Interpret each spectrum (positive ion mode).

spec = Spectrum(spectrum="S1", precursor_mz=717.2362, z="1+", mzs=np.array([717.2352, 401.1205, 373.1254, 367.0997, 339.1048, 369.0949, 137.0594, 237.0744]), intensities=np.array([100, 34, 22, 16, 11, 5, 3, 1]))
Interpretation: Ion C33H42NaO16+, likely [M+Na]+ of C33H42O16; structure open. Confidence 0.94. Eluted at 296 s.
Peak assignments: 339.1048 C14H20NaO8+ | 367.0997 C15H20NaO9+ | 369.0949 C18H18NaO7+ | 373.1254 C18H22NaO7+ | 401.1205 C19H22NaO8+ | 717.2352 C33H42NaO16+ (precursor)

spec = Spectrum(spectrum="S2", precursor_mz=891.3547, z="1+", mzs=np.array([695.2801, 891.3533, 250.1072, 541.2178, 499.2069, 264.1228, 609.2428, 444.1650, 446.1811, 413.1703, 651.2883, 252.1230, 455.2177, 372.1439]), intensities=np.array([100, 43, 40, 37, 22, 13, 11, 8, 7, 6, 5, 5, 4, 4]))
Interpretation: Unknown. Eluted at 316 s.

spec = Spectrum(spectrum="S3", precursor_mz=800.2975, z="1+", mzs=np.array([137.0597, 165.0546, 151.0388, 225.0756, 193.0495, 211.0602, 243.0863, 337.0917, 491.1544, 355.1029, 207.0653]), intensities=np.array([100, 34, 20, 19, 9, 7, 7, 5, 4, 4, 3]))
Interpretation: Unknown. Eluted at 327 s.

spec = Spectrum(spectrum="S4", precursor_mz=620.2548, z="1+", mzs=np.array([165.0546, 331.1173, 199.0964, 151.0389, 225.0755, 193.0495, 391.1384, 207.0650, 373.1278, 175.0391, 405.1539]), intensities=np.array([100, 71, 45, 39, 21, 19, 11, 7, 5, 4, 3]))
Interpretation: Ion C27H42NO15+, likely [M+NH4]+ of C27H38O15; structure open. Likely class: Prenol lipids. Confidence 0.99. Eluted at 316 s.
Structure candidates for C27H38O15 [M+NH4]+, most likely first: CC=C1C(OC2OC(CO)C(O)C(O)C2O)OC=C(C(=O)OC)C1CC(=O)OCC(C(=O)O)C1CCC(C)C1C(=O)O 38% | something else 62%
Peak assignments: 151.0389 C8H7O3+ | 165.0546 C9H9O3+ | 193.0495 C10H9O4+ | 199.0964 C10H15O4+ | 207.0650 C11H11O4+ | 225.0755 C11H13O5+ | 331.1173 C18H19O6+

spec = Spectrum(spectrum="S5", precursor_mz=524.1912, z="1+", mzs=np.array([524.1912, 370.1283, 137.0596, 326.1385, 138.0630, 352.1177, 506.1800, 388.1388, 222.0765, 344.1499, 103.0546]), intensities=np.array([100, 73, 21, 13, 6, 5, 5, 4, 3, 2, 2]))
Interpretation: Best ion formula, uncertain: C28H30NO9+. Confidence 0.74. Eluted at 305 s.
Peak assignments: 326.1385 C19H20NO4+ loss of C9H10O5 | 352.1177 C20H18NO5+ loss of C8H12O4 | 370.1283 C20H20NO6+ loss of C8H10O3 | 388.1388 C20H22NO7+ loss of C8H8O2 | 506.1800 C28H28NO8+ loss of H2O | 524.1912 C28H30NO9+ (precursor)

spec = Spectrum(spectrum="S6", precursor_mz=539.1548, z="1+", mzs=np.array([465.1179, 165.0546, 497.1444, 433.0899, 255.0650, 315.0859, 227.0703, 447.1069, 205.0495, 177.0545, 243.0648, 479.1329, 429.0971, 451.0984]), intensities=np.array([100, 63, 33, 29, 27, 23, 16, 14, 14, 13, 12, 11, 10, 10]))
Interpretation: Ion formula C28H27O11+; adduct and structure open. Confidence 0.96. Eluted at 318 s.
Peak assignments: 165.0546 C9H9O3+ | 177.0545 C10H9O3+ | 205.0495 C11H9O4+ | 227.0703 C14H11O3+ | 243.0648 C14H11O4+ | 255.0650 C15H11O4+ | 315.0859 C17H15O6+ | 429.0971 C25H17O7+ loss of C3H10O4 | 447.1069 C25H19O8+ loss of C3H8O3 | 465.1179 C25H21O9+ loss of C3H6O2 | 479.1329 C26H23O9+ loss of C2H4O2 | 497.1444 C26H25O10+ loss of C2H2O

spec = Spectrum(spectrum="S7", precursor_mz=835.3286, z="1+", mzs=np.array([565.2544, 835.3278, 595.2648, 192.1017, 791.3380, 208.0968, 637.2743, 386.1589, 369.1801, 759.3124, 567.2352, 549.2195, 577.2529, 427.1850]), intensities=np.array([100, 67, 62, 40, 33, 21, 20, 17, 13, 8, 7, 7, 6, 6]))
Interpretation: Unassigned. Eluted at 315 s.

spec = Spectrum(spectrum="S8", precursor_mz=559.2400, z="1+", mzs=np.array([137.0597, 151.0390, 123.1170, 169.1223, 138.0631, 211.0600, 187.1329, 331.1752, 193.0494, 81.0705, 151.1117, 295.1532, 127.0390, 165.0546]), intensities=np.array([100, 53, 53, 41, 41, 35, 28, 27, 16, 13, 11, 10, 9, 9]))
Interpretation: Ion C26H39O13+, likely [M+H]+ of C26H38O13; structure open. Confidence 0.92. Eluted at 326 s.
Peak assignments: 81.0705 C6H9+ | 123.1170 C9H15+ | 127.0390 C6H7O3+ | 151.0390 C8H7O3+ | 151.1117 C10H15O+ | 165.0546 C9H9O3+ | 169.1223 C10H17O2+ | 187.1329 C10H19O3+ | 193.0494 C10H9O4+ | 211.0600 C10H11O5+ | 295.1532 C16H23O5+ | 331.1752 C16H27O7+

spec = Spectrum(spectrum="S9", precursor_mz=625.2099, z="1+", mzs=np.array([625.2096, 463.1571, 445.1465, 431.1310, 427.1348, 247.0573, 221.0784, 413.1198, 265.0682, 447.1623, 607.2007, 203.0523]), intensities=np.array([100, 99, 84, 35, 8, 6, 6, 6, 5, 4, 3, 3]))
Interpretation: Ion C27H38NaO15+, likely [M+Na]+ of C27H38O15; structure open. Confidence 0.99. Eluted at 316 s.
Structure candidates for C27H38O15 [M+Na]+, most likely first: CC=C1C(OC2OC(CO)C(O)C(O)C2O)OC=C(C(=O)OC)C1CC(=O)OCC(C(=O)O)C1CCC(C)C1C(=O)O 32% | something else 68%
Peak assignments: 221.0784 C10H14NaO4+ | 247.0573 C11H12NaO5+ | 265.0682 C11H14NaO6+ | 413.1198 C20H22NaO8+ | 431.1310 C20H24NaO9+ loss of C7H14O6 | 445.1465 C21H26NaO9+ loss of C6H12O6 | 447.1623 C21H28NaO9+ loss of C6H10O6 | 463.1571 C21H28NaO10+ loss of C6H10O5 | 625.2096 C27H38NaO15+ (precursor)

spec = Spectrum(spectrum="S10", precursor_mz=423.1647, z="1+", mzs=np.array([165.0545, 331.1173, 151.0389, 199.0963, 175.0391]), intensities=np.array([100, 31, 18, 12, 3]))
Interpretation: Ion formula C21H27O9+; adduct and structure open. Confidence 0.94. Eluted at 317 s.
Peak assignments: 151.0389 C8H7O3+ | 165.0545 C9H9O3+ | 199.0963 C10H15O4+ | 331.1173 C18H19O6+ loss of C3H8O3

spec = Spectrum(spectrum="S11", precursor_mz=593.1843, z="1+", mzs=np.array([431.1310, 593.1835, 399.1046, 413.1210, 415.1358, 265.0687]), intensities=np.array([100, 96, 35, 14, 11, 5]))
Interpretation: Ion C26H34NaO14+, likely [M+Na]+ of C26H34O14; structure open. Confidence 0.98. Eluted at 299 s.
Structure candidates for C26H34O14 [M+Na]+, most likely first: 2''-Methoxy-(S)-oleuropein, CC=C1C(OC2OC(CO)C(O)C(O)C2O)OC=C(C(=O)OC)C1CC(=O)OCC(OC)c1ccc(O)c(O)c1 24% | something else 76%
Peak assignments: 265.0687 C11H14NaO6+ | 399.1046 C19H20NaO8+ loss of C7H14O6 | 413.1210 C20H22NaO8+ loss of C6H12O6 | 415.1358 C20H24NaO8+ loss of C6H10O6 | 431.1310 C20H24NaO9+ loss of C6H10O5 | 593.1835 C26H34NaO14+ (precursor)

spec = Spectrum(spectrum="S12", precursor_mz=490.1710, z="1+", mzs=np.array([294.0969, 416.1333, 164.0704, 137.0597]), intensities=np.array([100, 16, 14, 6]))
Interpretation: Best ion formula, uncertain: C24H28NO10+. Confidence 0.50. Eluted at 298 s.
Peak assignments: 164.0704 C9H10NO2+ | 294.0969 C14H16NO6+ loss of C10H12O4 | 416.1333 C21H22NO8+ loss of C3H6O2

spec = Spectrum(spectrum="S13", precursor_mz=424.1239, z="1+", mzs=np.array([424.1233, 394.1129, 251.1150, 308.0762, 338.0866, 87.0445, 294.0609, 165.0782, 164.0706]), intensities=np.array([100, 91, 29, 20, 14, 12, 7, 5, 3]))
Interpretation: Level 4: C19H22NO10+. Eluted at 299 s.
Peak assignments: 87.0445 C4H7O2+ | 251.1150 C13H17NO4+• | 294.0609 C13H12NO7+ loss of C6H10O3 | 308.0762 C14H14NO7+ loss of C5H8O3 | 338.0866 C15H16NO8+ loss of C4H6O2 | 394.1129 C18H20NO9+ loss of CH2O | 424.1233 C19H22NO10+ (precursor)

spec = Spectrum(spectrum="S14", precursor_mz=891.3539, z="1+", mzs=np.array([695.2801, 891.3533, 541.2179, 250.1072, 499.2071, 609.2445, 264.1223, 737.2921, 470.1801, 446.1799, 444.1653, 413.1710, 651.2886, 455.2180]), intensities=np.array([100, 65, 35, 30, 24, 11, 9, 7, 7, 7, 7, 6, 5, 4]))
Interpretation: Unknown. Eluted at 320 s.

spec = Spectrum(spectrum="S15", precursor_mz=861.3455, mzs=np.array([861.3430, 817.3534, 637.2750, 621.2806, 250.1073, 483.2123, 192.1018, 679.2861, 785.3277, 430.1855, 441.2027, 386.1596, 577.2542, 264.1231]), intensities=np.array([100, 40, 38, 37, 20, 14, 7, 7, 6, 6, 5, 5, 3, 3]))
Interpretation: Unknown. Eluted at 332 s.

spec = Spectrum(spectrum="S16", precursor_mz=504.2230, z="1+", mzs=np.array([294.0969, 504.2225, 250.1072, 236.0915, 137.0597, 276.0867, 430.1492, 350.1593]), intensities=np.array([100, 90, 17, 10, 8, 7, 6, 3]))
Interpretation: Formula only (level 4): ion C26H34NO9+; adduct uncertain. Eluted at 329 s.
Peak assignments: 236.0915 C12H14NO4+ | 250.1072 C13H16NO4+ | 276.0867 C14H14NO5+ | 294.0969 C14H16NO6+ | 430.1492 C22H24NO8+ loss of C4H10O | 504.2225 C26H34NO9+ (precursor)

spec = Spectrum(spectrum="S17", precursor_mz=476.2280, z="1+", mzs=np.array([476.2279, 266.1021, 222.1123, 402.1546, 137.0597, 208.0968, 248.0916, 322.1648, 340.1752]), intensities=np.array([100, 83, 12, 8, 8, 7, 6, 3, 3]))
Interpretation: Best ion formula, uncertain: C25H34NO8+. Another ion of the same compound would help confirm this. Confidence 0.60. Eluted at 311 s.
Peak assignments: 208.0968 C11H14NO3+ | 222.1123 C12H16NO3+ | 248.0916 C13H14NO4+ | 266.1021 C13H16NO5+ | 402.1546 C21H24NO7+ loss of C4H10O | 476.2279 C25H34NO8+ (precursor)

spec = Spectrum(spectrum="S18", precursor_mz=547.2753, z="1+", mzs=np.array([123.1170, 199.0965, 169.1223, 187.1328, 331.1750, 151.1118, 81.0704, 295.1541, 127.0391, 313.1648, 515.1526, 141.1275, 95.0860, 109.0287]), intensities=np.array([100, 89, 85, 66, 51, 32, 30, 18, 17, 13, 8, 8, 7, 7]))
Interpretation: Ion C26H43O12+, likely [M+H]+ of C26H42O12; structure open. Likely class: Prenol lipids. Confidence 0.93. Eluted at 339 s.
Peak assignments: 81.0704 C6H9+ | 95.0860 C7H11+ | 109.0287 C6H5O2+ | 123.1170 C9H15+ | 127.0391 C6H7O3+ | 141.1275 C9H17O+ | 151.1118 C10H15O+ | 169.1223 C10H17O2+ | 187.1328 C10H19O3+ | 199.0965 C10H15O4+ | 295.1541 C16H23O5+ | 313.1648 C16H25O6+ | 331.1750 C16H27O7+

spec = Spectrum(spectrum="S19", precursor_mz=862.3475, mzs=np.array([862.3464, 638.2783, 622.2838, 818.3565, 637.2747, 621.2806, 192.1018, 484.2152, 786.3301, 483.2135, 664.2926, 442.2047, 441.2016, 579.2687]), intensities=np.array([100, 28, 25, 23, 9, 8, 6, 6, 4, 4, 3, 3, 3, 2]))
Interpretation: Not annotated. Eluted at 337 s.

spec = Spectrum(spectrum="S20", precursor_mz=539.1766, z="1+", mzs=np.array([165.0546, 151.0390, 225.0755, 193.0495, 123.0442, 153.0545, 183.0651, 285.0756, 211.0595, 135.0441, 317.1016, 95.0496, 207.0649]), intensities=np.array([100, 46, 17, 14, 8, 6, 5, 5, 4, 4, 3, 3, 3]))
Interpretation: Ion formula C25H31O13+; adduct and structure open. Confidence 0.98. Eluted at 300 s.
Structure candidates, most likely first: CC=C1C2OC=C(C(=O)OC)C1CC(=O)OCC(c1ccc(O)c(O)c1)OCC1OC(O2)C(O)C(O)C1O as [M+H]+ 13% | CC=C1C(OC2OC(CO)C(O)C(O)C2O)OC=C(C(=O)OC)C1CC(=O)OCC(O)c1ccc(O)c(O)c1 as [M+H-H2O]+ 8% | CC=C1C(OC2OC(CO)C(O)C(O)C2O)OC=C(C(=O)OC)C1CC(=O)OC=Cc1ccc(O)c(O)c1 as [M+H]+ (in silico) 6% | something else 73%
Peak assignments: 123.0442 C7H7O2+ | 135.0441 C8H7O2+ | 151.0390 C8H7O3+ | 153.0545 C8H9O3+ | 165.0546 C9H9O3+ | 183.0651 C9H11O4+ | 193.0495 C10H9O4+ | 211.0595 C10H11O5+ | 225.0755 C11H13O5+ | 285.0756 C16H13O5+

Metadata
Species: Olea europaea
Instrument: Orbitrap Fusion
Run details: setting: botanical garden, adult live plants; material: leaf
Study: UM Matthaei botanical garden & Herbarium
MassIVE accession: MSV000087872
